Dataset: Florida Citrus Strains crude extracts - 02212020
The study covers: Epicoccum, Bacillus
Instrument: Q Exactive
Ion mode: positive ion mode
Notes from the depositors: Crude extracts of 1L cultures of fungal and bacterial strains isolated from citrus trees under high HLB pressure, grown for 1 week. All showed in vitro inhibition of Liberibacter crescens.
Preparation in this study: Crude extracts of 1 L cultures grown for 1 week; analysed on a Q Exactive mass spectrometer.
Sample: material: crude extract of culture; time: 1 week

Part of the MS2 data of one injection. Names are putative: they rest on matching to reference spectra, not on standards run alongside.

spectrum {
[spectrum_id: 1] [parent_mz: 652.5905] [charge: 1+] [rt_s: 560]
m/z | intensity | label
109.1020 | 100 | C8H13+
599.5437 | 68 | C40H71O3+
95.0865 | 53 | C7H11+
123.1175 | 45 | C9H15+
83.0866 | 43 | C6H11+
97.1019 | 34 | C7H13+
121.1018 | 31 | C9H13+
81.0708 | 31 | C6H9+
111.1176 | 30 | C8H15+
123.0808 | 29 | C8H11O+
581.5302 | 28 | C40H69O2+
617.5529 | 28 | C40H73O4+
137.1332 | 27 | C10H17+
137.0966 | 27 | C9H13O+
151.1492 | 27 | C11H19+
155.1078 | 21 | C9H15O2+
125.1336 | 20 | C9H17+
163.1492 | 17 | C12H19+
}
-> Ion formula probably C40H78NO5+. Confidence 0.71.

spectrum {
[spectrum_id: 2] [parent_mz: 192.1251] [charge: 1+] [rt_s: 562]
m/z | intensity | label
192.1253 | 100 | C9H14N5+ (precursor)
151.0985 | 63 | C7H11N4+
110.0721 | 37 | C5H8N3+
175.0984 | 34 | C9H11N4+
150.1030 | 28 | C8H12N3+
109.0768 | 25 | C6H9N2+
111.0799 | 24 | 
112.0877 | 24 | C5H10N3+
149.0826 | 23 | C7H9N4+
124.0877 | 20 | C6H10N3+
134.0717 | 18 | C7H8N3+
152.1062 | 15 | C7H12N4+•
122.0720 | 10 | C6H8N3+
83.0613 | 8 | C4H7N2+
165.1140 | 8 | C8H13N4+
95.0613 | 8 | C5H7N2+
108.0563 | 7 | C5H6N3+
136.0874 | 6 | C7H10N3+
}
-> The ion is C9H14N5+. Confidence 1.00.

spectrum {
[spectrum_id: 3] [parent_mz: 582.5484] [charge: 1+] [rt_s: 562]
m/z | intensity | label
109.1020 | 100 | C8H13+
151.1488 | 47 | C11H19+
123.1175 | 45 | C9H15+
95.0864 | 44 | C7H11+
457.3516 | 30 | 
83.0864 | 27 | C6H11+
97.1020 | 26 | C7H13+
137.1331 | 24 | C10H17+
502.3810 | 22 | 
81.0708 | 21 | C6H9+
111.1176 | 20 | C8H15+
547.5111 | 18 | C36H67O3+
125.1331 | 14 | C9H17+
529.5013 | 12 | C36H65O2+
193.1959 | 11 | C14H25+
165.1642 | 10 | C12H21+
85.1020 | 9 | C6H13+
501.5061 | 8 | C35H65O+
}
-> C36H72NO4+; most likely C36H68O4 as [M+NH4]+. No structure assigned. Confidence 0.98.

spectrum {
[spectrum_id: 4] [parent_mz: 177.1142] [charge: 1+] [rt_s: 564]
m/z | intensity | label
177.1141 | 100 | C9H13N4+ (precursor)
136.0882 | 46 | C7H10N3+
95.0614 | 23 | C5H7N2+
137.0953 | 15 | C7H11N3+•
134.0719 | 14 | C7H8N3+
109.0770 | 13 | C6H9N2+
160.0877 | 12 | C9H10N3+
150.1032 | 12 | C8H12N3+
135.0773 | 12 | 
122.0720 | 11 | C6H8N3+
97.0769 | 9 | C5H9N2+
96.0693 | 7 | 
119.0611 | 5 | C7H7N2+
82.0536 | 4 | 
83.0613 | 4 | C4H7N2+
107.0614 | 4 | C6H7N2+
93.0455 | 4 | C5H5N2+
81.0456 | 4 | C4H5N2+
}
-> The ion is C9H13N4+. Confidence 1.00.

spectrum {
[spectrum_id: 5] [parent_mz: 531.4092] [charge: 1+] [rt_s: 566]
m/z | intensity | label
105.0013 | 100 | C3H5O2S+
85.1021 | 13 | C6H13+
345.2109 | 7 | C18H33O4S+
97.1020 | 7 | C7H13+
123.0117 | 7 | C3H7O3S+
111.1176 | 6 | C8H15+
77.0065 | 6 | C2H5OS+
}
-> C30H59O5S+; most likely C30H58O5S as [M+H]+. No structure assigned. Confidence 0.98.
Possible structures for C30H58O5S [M+H]+ (probability): 44% Didodecyl 3,3'-sulphinylbispropionate, CCCCCCCCCCCCOC(=O)CC[S+]([O-])CCC(=O)OCCCCCCCCCCCC; 4% CCCCCCCCCCCCOC(=O)CCSCCC(=O)OCCCCCCC(O)CCCCC; 3% CCCCCCCCCCCCOC(=O)CCSCC(O)C(=O)OCCCCCCCCCCCC; 3% CCCCCCCCCCCCOC(=O)CCSCCC(=O)OCCCCCCCCCCCCO (in silico); 46% other

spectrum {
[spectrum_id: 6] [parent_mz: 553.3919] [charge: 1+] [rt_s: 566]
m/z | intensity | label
313.1819 | 100 | C15H30NaO3S+
553.3912 | 54 | C30H58NaO5S+ (precursor)
518.5037 | 23 | 
485.2538 | 16 | 
109.1019 | 11 | C8H13+
97.1022 | 6 | C7H13+
83.0863 | 6 | C6H11+
95.0865 | 6 | C7H11+
123.1175 | 6 | C9H15+
263.1994 | 5 | C15H28NaO2+
151.1491 | 4 | C11H19+
}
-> C30H58NaO5S+; most likely C30H58O5S as [M+Na]+. No structure assigned. Another ion of the same compound would help confirm this. Confidence 0.93.

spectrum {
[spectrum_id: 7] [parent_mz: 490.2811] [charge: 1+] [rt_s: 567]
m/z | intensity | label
258.0771 | 100 | C14H12NO4+
418.2393 | 81 | C27H32NO3+
454.2602 | 69 | C27H36NO5+
216.0665 | 68 | C12H10NO3+
472.2708 | 52 | C27H38NO6+
248.0561 | 27 | C12H10NO5+
436.2509 | 24 | C27H34NO4+
242.0820 | 21 | C14H12NO3+
282.1138 | 16 | 
95.0864 | 14 | C7H11+
244.0974 | 12 | C14H14NO3+
189.1642 | 11 | C14H21+
81.0708 | 11 | C6H9+
246.0766 | 10 | C13H12NO4+
230.0810 | 9 | 
191.1804 | 9 | C14H23+
268.0979 | 9 | C16H14NO3+
294.0993 | 8 | C14H16NO6+
}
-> The ion is C27H40NO7+. Confidence 0.99.

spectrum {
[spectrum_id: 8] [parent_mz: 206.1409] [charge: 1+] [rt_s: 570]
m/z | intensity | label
206.1414 | 100 | C10H16N5+ (precursor)
189.1142 | 50 | C10H13N4+
165.1142 | 44 | C8H13N4+
164.0938 | 43 | C7H10N5+
112.0878 | 39 | C5H10N3+
148.0876 | 37 | C8H10N3+
163.0983 | 36 | C8H11N4+
124.0877 | 35 | C6H10N3+
191.1437 | 32 | 
122.0722 | 25 | C6H8N3+
97.0770 | 22 | C5H9N2+
109.0767 | 21 | C6H9N2+
110.0720 | 20 | C5H8N3+
123.0922 | 17 | C7H11N2+
95.0613 | 16 | C5H7N2+
164.1182 | 16 | C9H14N3+
136.0873 | 14 | C7H10N3+
138.1027 | 14 | C7H12N3+
}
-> The ion is C10H16N5+. Confidence 0.97.

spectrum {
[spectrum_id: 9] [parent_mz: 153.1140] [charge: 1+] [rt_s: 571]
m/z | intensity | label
112.0877 | 100 | C5H10N3+
153.1139 | 61 | C7H13N4+ (precursor)
136.0876 | 35 | C7H10N3+
110.0721 | 27 | C5H8N3+
111.0924 | 25 | C6H11N2+
95.0613 | 23 | C5H7N2+
111.0802 | 19 | 
85.0770 | 15 | C4H9N2+
109.0768 | 7 | C6H9N2+
89.0029 | 5 | 
}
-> The ion is C7H13N4+. Confidence 1.00.

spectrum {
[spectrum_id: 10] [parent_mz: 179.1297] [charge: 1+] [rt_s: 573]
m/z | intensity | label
137.0827 | 100 | C6H9N4+
179.1302 | 84 | C9H15N4+ (precursor)
138.1031 | 42 | C7H12N3+
162.1031 | 34 | C9H12N3+
95.0613 | 33 | C5H7N2+
136.0875 | 24 | C7H10N3+
97.0769 | 22 | C5H9N2+
121.0768 | 19 | C7H9N2+
110.0722 | 14 | C5H8N3+
111.0925 | 14 | C6H11N2+
155.9755 | 13 | 
124.0878 | 11 | C6H10N3+
122.0720 | 10 | C6H8N3+
109.0767 | 9 | C6H9N2+
138.0668 | 9 | 
81.0456 | 9 | C4H5N2+
152.1189 | 8 | C8H14N3+
83.0614 | 8 | C4H7N2+
}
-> The ion is C9H15N4+. Confidence 0.99.

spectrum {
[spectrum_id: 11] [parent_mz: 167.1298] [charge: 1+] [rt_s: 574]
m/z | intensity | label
125.0828 | 100 | C5H9N4+
167.1299 | 21 | C8H15N4+ (precursor)
150.1032 | 20 | C8H12N3+
109.0768 | 14 | C6H9N2+
126.1032 | 8 | C6H12N3+
124.0876 | 7 | C6H10N3+
111.0924 | 4 | C6H11N2+
85.0769 | 4 | C4H9N2+
}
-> The ion is C8H15N4+. Confidence 1.00.

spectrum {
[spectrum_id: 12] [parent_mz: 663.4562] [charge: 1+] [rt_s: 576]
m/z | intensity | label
495.2678 | 100 | C30H40O4P+
439.2049 | 61 | C26H32O4P+
551.3306 | 50 | C34H48O4P+
383.1423 | 38 | C22H24O4P+
607.3934 | 29 | C38H56O4P+
327.0790 | 25 | 
663.4587 | 6 | C42H64O4P+ (precursor)
}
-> [M+H]+ of Tris(2,4-di-tert-butylphenyl)phosphate (C42H63O4P); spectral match. CC(C)(C)c1ccc(OP(=O)(Oc2ccc(C(C)(C)C)cc2C(C)(C)C)Oc2ccc(C(C)(C)C)cc2C(C)(C)C)c(C(C)(C)C)c1

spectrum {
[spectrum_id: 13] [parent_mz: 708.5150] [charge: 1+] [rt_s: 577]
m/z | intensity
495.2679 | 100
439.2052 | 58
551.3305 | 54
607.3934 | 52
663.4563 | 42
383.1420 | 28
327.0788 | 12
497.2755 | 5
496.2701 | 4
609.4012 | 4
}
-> No confident match or formula.

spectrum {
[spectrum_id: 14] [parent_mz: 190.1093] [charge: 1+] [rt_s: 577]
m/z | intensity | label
149.0827 | 100 | C7H9N4+
190.1097 | 51 | C9H12N5+ (precursor)
150.0906 | 17 | C7H10N4+•
108.0565 | 16 | C5H6N3+
122.0720 | 16 | C6H8N3+
173.0828 | 15 | C9H9N4+
148.0873 | 14 | C8H10N3+
163.0984 | 14 | C8H11N4+
124.0875 | 13 | C6H10N3+
80.0504 | 12 | C5H6N+
110.0720 | 9 | C5H8N3+
107.0612 | 7 | C6H7N2+
81.0457 | 6 | C4H5N2+
167.0075 | 5 | 
95.0612 | 5 | C5H7N2+
111.0800 | 4 | 
}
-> The ion is C9H12N5+. Confidence 0.99.

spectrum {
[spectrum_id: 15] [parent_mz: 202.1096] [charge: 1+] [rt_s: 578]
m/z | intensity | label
161.0828 | 100 | C8H9N4+
202.1096 | 48 | C10H12N5+ (precursor)
102.0922 | 26 | 
120.0564 | 24 | C6H6N3+
179.0935 | 12 | 
162.0907 | 9 | 
134.0718 | 9 | C7H8N3+
175.0986 | 9 | C9H11N4+
93.0456 | 8 | C5H5N2+
121.0643 | 7 | 
79.0300 | 6 | C4H3N2+
}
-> The ion is C10H12N5+. Confidence 0.99.

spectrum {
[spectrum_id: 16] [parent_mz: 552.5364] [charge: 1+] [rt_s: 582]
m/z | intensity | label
109.1019 | 100 | C8H13+
95.0863 | 72 | C7H11+
123.1175 | 68 | C9H15+
83.0865 | 57 | C6H11+
517.5009 | 51 | C35H65O2+
111.1174 | 44 | C8H15+
97.1021 | 44 | C7H13+
151.1488 | 43 | C11H19+
137.1328 | 38 | C10H17+
81.0707 | 30 | C6H9+
121.1018 | 22 | C9H13+
107.0862 | 20 | C8H11+
535.5104 | 18 | C35H67O3+
135.1176 | 17 | C10H15+
149.1335 | 17 | C11H17+
472.3699 | 16 | 
427.3421 | 15 | 
191.1800 | 14 | C14H23+
}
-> Ion formula probably C35H70NO3+. Confidence 0.61.

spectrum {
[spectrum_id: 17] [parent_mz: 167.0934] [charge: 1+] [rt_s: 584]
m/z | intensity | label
125.0828 | 100 | C5H9N4+
150.1032 | 14 | 
167.0934 | 14 | C7H11N4O+ (precursor)
109.0768 | 10 | C6H9N2+
126.1031 | 5 | 
124.0876 | 5 | C6H10N3+
}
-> C7H11N4O+; most likely C7H10N4O as [M+H]+. No structure assigned. Class: Organonitrogen compounds. Confidence 0.94.
Possible structures for C7H10N4O [M+H]+ (probability): 6% CC(=O)Nc1nc(C)nc(C)n1 (in silico); 5% CC(=O)Nc1nnc(C)c(C)n1 (in silico); 4% N-[6-(methylamino)pyrimidin-4-yl]acetamide, CNc1cc(NC(C)=O)ncn1; 85% other

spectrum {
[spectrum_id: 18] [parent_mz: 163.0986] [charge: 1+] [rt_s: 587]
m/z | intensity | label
163.0984 | 100 | C8H11N4+ (precursor)
122.0720 | 80 | C6H8N3+
136.0875 | 35 | C7H10N3+
123.0798 | 25 | C6H9N3+•
81.0456 | 24 | C4H5N2+
82.0534 | 24 | 
95.0612 | 14 | C5H7N2+
97.0768 | 11 | C5H9N2+
140.0824 | 7 | 
121.0768 | 6 | C7H9N2+
146.0718 | 5 | C8H8N3+
}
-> The ion is C8H11N4+. Confidence 1.00.

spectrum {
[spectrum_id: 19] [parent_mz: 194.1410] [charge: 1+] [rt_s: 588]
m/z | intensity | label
136.0874 | 100 | C7H10N3+
194.1416 | 77 | C9H16N5+ (precursor)
177.1140 | 63 | 
112.0877 | 57 | C5H10N3+
153.1139 | 52 | C7H13N4+
111.0924 | 41 | C6H11N2+
151.0981 | 34 | C7H11N4+
110.0721 | 33 | C5H8N3+
83.0612 | 21 | C4H7N2+
152.1185 | 20 | C8H14N3+
109.0769 | 19 | C6H9N2+
95.0610 | 19 | C5H7N2+
85.0770 | 18 | C4H9N2+
124.0875 | 13 | C6H10N3+
97.0769 | 12 | C5H9N2+
150.1030 | 12 | C8H12N3+
126.1035 | 11 | C6H12N3+
148.0875 | 10 | C8H10N3+
}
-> The ion is C9H16N5+. Confidence 1.00.

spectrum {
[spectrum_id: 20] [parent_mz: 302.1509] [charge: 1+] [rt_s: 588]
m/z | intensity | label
261.1243 | 100 | C14H17N2O3+
136.0763 | 57 | C8H10NO+
98.0609 | 11 | C5H8NO+
155.0821 | 8 | C7H11N2O2+
107.0499 | 8 | C7H7O+
233.1294 | 6 | C13H17N2O2+
}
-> Ion formula probably C16H20N3O3+. Confidence 0.51.

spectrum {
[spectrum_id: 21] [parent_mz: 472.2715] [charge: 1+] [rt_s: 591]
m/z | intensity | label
258.0769 | 100 | C14H12NO4+
216.0663 | 75 | C12H10NO3+
454.2608 | 56 | C27H36NO5+
418.2399 | 51 | C27H32NO3+
248.0563 | 36 | C12H10NO5+
436.2511 | 23 | C27H34NO4+
242.0819 | 20 | C14H12NO3+
472.2761 | 18 | C27H38NO6+ (precursor)
89.0606 | 18 | 
81.0708 | 16 | C6H9+
95.0862 | 15 | C7H11+
282.1123 | 14 | C14H18O6+•
230.0822 | 11 | C13H12NO3+
151.0973 | 11 | C6H15O4+
244.0980 | 10 | C14H14NO3+
246.0771 | 10 | C13H12NO4+
189.1646 | 10 | C14H21+
300.1242 | 9 | C17H18NO4+
}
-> The ion is C27H38NO6+. Confidence 1.00.
